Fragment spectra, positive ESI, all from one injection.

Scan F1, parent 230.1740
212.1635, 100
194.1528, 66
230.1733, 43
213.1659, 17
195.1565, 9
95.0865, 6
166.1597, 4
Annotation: C12H24NO3+; most likely C12H23NO3 as [M+H]+. No structure assigned. Retention 15 s.
Annotated peaks: 95.0865: C7H11+ (loss of C5H13NO3); 166.1597: C11H20N+ (loss of CH2O2 + H2O); 194.1528: C12H20NO+ (loss of 2 H2O); 212.1635: C12H22NO2+ (loss of H2O); 230.1733: precursor

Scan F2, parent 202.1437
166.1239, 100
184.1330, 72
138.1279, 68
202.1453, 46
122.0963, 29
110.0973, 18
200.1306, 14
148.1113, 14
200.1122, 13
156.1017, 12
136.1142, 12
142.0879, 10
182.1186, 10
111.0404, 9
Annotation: C10H20NO3+; most likely C10H19NO3 as [M+H]+. No structure assigned. Retention 19 s.
Annotated peaks: 110.0973: C7H12N+ (loss of C3H8O3); 122.0963: C8H12N+ (loss of C2H8O3); 138.1279: C9H16N+ (loss of CH2O2 + H2O); 142.0879: C7H12NO2+ (loss of C3H8O); 148.1113: C10H14N+ (loss of 3 H2O); 156.1017: C8H14NO2+ (loss of C2H6O); 166.1239: C10H16NO+ (loss of 2 H2O); 184.1330: C10H18NO2+ (loss of H2O); 202.1453: precursor

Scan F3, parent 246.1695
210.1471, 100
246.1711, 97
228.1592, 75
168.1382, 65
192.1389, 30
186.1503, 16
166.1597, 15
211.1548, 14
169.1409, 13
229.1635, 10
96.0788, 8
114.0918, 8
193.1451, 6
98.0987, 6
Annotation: Tentative composition C12H24NO4+. Retention 25 s.
Annotated peaks: 114.0918: C6H12NO+ (loss of C6H12O3); 166.1597: C11H20N+ (loss of CH4O4); 168.1382: C10H18NO+ (loss of C2H6O3); 186.1503: C10H20NO2+ (loss of C2H4O2); 192.1389: C12H18NO+ (loss of 3 H2O); 210.1471: C12H20NO2+ (loss of 2 H2O); 228.1592: C12H22NO3+ (loss of H2O); 246.1711: precursor

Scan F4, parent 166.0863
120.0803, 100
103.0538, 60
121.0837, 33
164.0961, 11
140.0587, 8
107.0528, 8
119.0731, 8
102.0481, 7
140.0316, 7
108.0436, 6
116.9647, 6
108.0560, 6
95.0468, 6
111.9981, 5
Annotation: C9H12NO2+; most likely C9H11NO2 as [M+H]+. No structure assigned. Retention 34 s.
Annotated peaks: 103.0538: C8H7+ (loss of CH5NO2); 108.0436: C6H6NO+ (loss of C3H6O); 120.0803: C8H10N+ (loss of CH2O2)

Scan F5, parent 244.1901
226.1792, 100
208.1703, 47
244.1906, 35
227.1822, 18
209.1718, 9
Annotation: C13H26NO3+; most likely C13H25NO3 as [M+H]+. No structure assigned. Retention 143 s.
Annotated peaks: 208.1703: C13H22NO+ (loss of 2 H2O); 226.1792: C13H24NO2+ (loss of H2O); 244.1906: precursor

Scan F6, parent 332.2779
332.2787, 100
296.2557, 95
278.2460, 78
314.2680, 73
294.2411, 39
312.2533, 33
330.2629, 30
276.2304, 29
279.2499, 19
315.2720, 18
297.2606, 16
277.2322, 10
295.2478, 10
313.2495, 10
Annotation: Tentative composition C18H38NO4+. Retention 153 s.
Annotated peaks: 278.2460: C18H32NO+ (loss of 3 H2O); 296.2557: C18H34NO2+ (loss of 2 H2O); 314.2680: C18H36NO3+ (loss of H2O); 332.2787: precursor

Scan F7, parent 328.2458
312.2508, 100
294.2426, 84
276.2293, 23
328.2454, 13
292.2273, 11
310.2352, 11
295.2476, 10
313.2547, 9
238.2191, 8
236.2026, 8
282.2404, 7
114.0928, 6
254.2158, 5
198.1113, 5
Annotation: C18H34NO4+ fits the precursor and fragments; [M+H]+ of C18H33NO4. Structure not assigned. Retention 169 s.
Annotated peaks: 114.0928: C6H12NO+; 198.1113: C10H16NO3+ (loss of C8H18O); 236.2026: C15H26NO+ (loss of C3H8O3); 282.2404: C17H32NO2+ (loss of CH2O2); 292.2273: C18H30NO2+ (loss of 2 H2O); 310.2352: C18H32NO3+ (loss of H2O); 328.2454: precursor

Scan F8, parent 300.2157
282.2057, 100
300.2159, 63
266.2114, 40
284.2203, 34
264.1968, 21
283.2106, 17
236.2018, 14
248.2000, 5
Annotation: Tentative composition C16H30NO4+. Retention 170 s.
Annotated peaks: 236.2018: C15H26NO+ (loss of CH2O2 + H2O); 264.1968: C16H26NO2+ (loss of 2 H2O); 282.2057: C16H28NO3+ (loss of H2O)

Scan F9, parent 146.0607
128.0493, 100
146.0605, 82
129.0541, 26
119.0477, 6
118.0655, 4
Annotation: The ion is C9H8NO+. Retention 172 s.
Annotated peaks: 118.0655: C8H8N+ (loss of CO); 119.0477: C8H7O+ (loss of HCN); 128.0493: C9H6N+ (loss of H2O); 146.0605: precursor

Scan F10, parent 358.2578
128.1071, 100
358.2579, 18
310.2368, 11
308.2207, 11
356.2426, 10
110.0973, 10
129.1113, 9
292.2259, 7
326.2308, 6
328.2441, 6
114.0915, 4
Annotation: Tentative composition C19H36NO5+. Retention 174 s.
Candidates for C19H35NO5 [M+H]+, with the chance of each: 0.13 Phomester C, CCCC(O)CC=CC(O)CCCC(=O)OCCCCCNC(C)=O; 0.04 CC(C)C#CCOCCOCCOCCOCCNC(=O)CC(C)C; 0.83 not listed
Annotated peaks: 110.0973: C7H12N+; 114.0915: C6H12NO+; 128.1071: C7H14NO+; 292.2259: C18H30NO2+ (loss of CH6O3); 308.2207: C18H30NO3+ (loss of CH6O2); 310.2368: C18H32NO3+ (loss of CH4O2); 326.2308: C18H32NO4+ (loss of CH4O); 358.2579: precursor

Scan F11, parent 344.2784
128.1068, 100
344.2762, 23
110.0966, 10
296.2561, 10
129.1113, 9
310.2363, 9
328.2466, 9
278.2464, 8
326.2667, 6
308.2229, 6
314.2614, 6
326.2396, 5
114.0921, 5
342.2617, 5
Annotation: The ion is C19H38NO4+. Retention 176 s.
Annotated peaks: 110.0966: C7H12N+; 114.0921: C6H12NO+; 128.1068: C7H14NO+; 278.2464: C18H32NO+ (loss of CH6O3); 296.2561: C18H34NO2+ (loss of CH4O2); 310.2363: C18H32NO3+ (loss of CH6O); 326.2667: C19H36NO3+ (loss of H2O); 328.2466: C18H34NO4+ (loss of CH4); 344.2762: precursor

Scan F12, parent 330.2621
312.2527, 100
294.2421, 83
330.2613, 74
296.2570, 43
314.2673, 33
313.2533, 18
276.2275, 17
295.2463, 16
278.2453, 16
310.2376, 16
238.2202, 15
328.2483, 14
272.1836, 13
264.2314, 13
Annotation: Level 4: C18H35NO4 | [M+H]+. Retention 177 s.
Annotated peaks: 264.2314: C17H30NO+ (loss of CH6O3); 272.1836: C14H26NO4+ (loss of C4H10); 294.2421: C18H32NO2+ (loss of 2 H2O); 312.2527: C18H34NO3+ (loss of H2O); 330.2613: precursor

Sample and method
Source given for the study: animalia
MS platform: maXis
Preparation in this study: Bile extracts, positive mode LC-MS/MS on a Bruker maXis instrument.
Sample: method: positive mode LC-MS/MS, maXis; material: feces
Study: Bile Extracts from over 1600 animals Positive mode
